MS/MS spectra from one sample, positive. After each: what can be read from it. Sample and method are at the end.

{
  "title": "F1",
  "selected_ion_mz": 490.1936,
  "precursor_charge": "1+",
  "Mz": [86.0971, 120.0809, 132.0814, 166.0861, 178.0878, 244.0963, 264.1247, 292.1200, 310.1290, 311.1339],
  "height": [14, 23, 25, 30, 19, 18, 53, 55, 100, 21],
  "label": ["C5H12N+", "C8H10N+", "C9H10N+", "C9H12NO2+", "", "C14H14NO3+", "C14H18NO4+", "C15H18NO5+", "C15H20NO6+", ""]
}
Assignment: Likely formula C21H31NO12 ([M+H]+, ion C21H32NO12+). Class: Carboxylic acids and derivatives. Retention time: 71 s.
Structure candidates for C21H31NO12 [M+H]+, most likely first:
- 24% O=C(O)C(Cc1ccccc1)NCC1(O)OCC(O)C(OC2OC(CO)C(O)C(O)C2O)C1O
- 6% O=C(O)C(Cc1ccccc1)NCC1(O)OC(CO)C(OC2OC(CO)C(O)C(O)C2O)C1O (in silico)
- 70% other

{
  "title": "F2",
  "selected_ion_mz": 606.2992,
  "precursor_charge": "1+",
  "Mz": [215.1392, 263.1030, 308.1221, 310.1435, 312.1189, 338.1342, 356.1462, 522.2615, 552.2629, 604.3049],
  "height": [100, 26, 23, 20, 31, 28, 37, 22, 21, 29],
  "label": ["C10H19N2O3+", "C14H11N6+", "C15H16F2N3O2+", "", "", "", "", "", "C32H33FN6O2+•", ""]
}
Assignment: Level 4: C32H37F2N7O3 | [M+H]+. Retention time: 111 s.

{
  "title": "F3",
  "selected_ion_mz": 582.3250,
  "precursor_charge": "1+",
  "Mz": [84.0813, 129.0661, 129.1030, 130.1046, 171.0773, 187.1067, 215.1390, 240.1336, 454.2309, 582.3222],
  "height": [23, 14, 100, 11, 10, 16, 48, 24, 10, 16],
  "label": ["C5H10N+", "C5H9N2O2+", "C6H13N2O+", "", "C7H11N2O3+", "", "C10H19N2O3+", "C11H18N3O3+", "C20H32N5O7+", "C26H44N7O8+ (precursor)"]
}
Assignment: Likely formula C26H43N7O8 ([M+H]+, ion C26H44N7O8+). Class: Polypeptides. Retention time: 109 s.

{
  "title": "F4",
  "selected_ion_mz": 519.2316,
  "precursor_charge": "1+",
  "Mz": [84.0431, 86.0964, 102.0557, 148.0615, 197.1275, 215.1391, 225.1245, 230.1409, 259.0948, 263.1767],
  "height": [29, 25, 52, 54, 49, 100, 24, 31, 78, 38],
  "label": ["", "C5H12N+", "C4H8NO2+", "C5H10NO4+", "", "C10H19N2O3+", "C11H17N2O3+", "C14H18N2O+•", "C13H13N3O3+•", "C15H23N2O2+"]
}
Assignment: Likely formula C21H34N4O11 ([M+H]+, ion C21H35N4O11+). Class: Polypeptides. Retention time: 105 s.
Structure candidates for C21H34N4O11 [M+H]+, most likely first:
- 9% CC(C)CC(NC(=O)C(N)CCC(=O)O)C(=O)NC(CCC(=O)O)C(=O)NC(CCC(=O)O)C(=O)O (in silico)
- 4% CCC(C)C(NC(=O)C(N)CCC(=O)O)C(=O)NC(CCC(=O)O)C(=O)NC(CCC(=O)O)C(=O)O (in silico)
- 87% other

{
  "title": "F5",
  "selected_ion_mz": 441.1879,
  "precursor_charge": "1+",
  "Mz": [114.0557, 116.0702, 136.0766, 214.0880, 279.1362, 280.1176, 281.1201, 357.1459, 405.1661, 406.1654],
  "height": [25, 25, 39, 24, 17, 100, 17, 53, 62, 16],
  "label": ["C5H8NO2+", "C5H10NO2+", "C8H10NO+", "", "", "C14H18NO5+", "", "C19H21N2O5+", "C20H25N2O7+", ""]
}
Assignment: Likely formula C20H28N2O9 ([M+H]+, ion C20H29N2O9+). Class: Carboxylic acids and derivatives. Retention time: 85 s.
Structure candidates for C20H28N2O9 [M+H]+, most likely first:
- 7% O=C(CNC(Cc1ccc(O)cc1)C(=O)N1CCCC1C(=O)O)C(O)C(O)C(O)CO (in silico)
- 6% O=C(O)C1CCCN1C(=O)C(Cc1ccc(O)cc1)NCC1(O)OC(CO)C(O)C1O (in silico)
- 87% other

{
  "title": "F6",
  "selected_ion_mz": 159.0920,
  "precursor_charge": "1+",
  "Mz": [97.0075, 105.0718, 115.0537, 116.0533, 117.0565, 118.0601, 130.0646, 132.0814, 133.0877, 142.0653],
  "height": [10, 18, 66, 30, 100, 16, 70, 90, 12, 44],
  "label": ["", "", "C9H7+", "", "C8H7N+•", "", "C9H8N+", "C9H10N+", "", "C10H8N+"]
}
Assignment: Likely formula C10H10N2 ([M+H]+, ion C10H11N2+). Class: Indoles and derivatives. Retention time: 116 s.
Structure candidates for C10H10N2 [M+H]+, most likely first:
- 39% 1,2,3,4-tetrahydropyrrolo[2,3-b]indole, c1ccc2c3c([nH]c2c1)NCC3
- 10% 3-(aziridin-2-yl)-1H-indole, c1ccc2c(C3CN3)c[nH]c2c1
- 6% 2-(1H-indol-3-yl)ethanimine, N=CCc1c[nH]c2ccccc12
- 45% other

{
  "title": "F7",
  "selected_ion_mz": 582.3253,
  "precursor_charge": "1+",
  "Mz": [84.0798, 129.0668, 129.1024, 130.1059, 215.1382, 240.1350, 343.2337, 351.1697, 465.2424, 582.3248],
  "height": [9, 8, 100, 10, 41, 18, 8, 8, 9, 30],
  "label": ["", "C5H9N2O2+", "C6H13N2O+", "", "", "C11H18N3O3+", "C16H31N4O4+", "", "", "C26H44N7O8+ (precursor)"]
}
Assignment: Likely formula C26H43N7O8 ([M+H]+, ion C26H44N7O8+). Class: Polypeptides. Retention time: 112 s.

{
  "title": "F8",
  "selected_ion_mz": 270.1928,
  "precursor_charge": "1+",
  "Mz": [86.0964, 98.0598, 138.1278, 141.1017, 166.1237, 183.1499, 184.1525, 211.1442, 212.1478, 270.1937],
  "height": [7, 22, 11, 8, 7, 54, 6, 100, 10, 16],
  "label": ["C5H12N+", "C5H8NO+", "C9H16N+", "C7H13N2O+", "C10H16NO+", "C10H19N2O+", "", "C11H19N2O2+", "", "C12H24N5O2+ (precursor)"]
}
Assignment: Likely formula C12H23N5O2 ([M+H]+, ion C12H24N5O2+). Class: Carboxylic acids and derivatives. Retention time: 106 s.
Structure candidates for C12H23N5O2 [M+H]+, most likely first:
- 44% cyclo(L-Leu-Arg), CC(C)CC1NC(=O)C(CCCNC(=N)N)NC1=O
- 7% CCC(C)C1NC(=O)C(CCCNC(=N)N)NC1=O (in silico)
- 49% other

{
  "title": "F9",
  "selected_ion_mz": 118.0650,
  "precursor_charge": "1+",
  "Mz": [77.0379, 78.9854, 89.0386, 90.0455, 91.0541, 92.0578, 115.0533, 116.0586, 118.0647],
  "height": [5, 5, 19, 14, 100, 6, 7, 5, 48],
  "label": ["C6H5+", "", "C7H5+", "", "C7H7+", "", "", "", ""]
}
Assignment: Composition C8H8N+; not identified further. Retention time: 118 s.

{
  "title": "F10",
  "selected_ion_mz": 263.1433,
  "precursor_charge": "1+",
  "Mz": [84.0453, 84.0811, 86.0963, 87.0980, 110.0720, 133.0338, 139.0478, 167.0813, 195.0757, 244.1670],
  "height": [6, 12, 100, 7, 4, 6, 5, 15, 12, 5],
  "label": ["C4H6NO+", "C5H10N+", "C5H12N+", "", "", "", "", "C8H11N2O2+", "", ""]
}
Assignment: Likely formula C11H22N2O3S ([M+H]+, ion C11H23N2O3S+). Class: Carboxylic acids and derivatives. Retention time: 129 s.

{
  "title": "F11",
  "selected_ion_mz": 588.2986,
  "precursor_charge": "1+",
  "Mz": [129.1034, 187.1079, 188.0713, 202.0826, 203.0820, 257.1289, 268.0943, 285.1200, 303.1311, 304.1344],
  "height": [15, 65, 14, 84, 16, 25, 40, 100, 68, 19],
  "label": ["C6H13N2O+", "C8H15N2O3+", "C11H10NO2+", "", "C11H11N2O2+", "C15H17N2O2+", "", "", "C11H19N4O6+", ""]
}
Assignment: Likely formula C24H41N7O10 ([M+H]+, ion C24H42N7O10+). Class: Carboxylic acids and derivatives. Retention time: 121 s.

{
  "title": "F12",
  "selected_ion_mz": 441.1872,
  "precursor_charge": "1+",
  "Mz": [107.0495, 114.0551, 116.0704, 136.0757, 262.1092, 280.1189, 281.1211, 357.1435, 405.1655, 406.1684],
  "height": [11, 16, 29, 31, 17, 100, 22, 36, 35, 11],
  "label": ["C7H7O+", "C5H8NO2+", "C5H10NO2+", "C8H10NO+", "C14H16NO4+", "C14H18NO5+", "", "C19H21N2O5+", "C20H25N2O7+", ""]
}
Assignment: Likely formula C20H28N2O9 ([M+H]+, ion C20H29N2O9+). Class: Carboxylic acids and derivatives. Retention time: 88 s.
Structure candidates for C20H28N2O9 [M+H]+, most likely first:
- 7% O=C(CNC(Cc1ccc(O)cc1)C(=O)N1CCCC1C(=O)O)C(O)C(O)C(O)CO (in silico)
- 6% O=C(O)C1CCCN1C(=O)C(Cc1ccc(O)cc1)NCC1(O)OC(CO)C(O)C1O (in silico)
- 87% other

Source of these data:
Species: Prevotella disiens
Instrument: maXis
Sample: medium: reinforced clostridial medium with bile salts; material: bacterial culture; time: 72 h anaerobic incubation; method: polar C18 reverse phase, positive ESI, maXis Q-ToF; strain: Prevotella disiens DNF00882; extract: methanol
Project: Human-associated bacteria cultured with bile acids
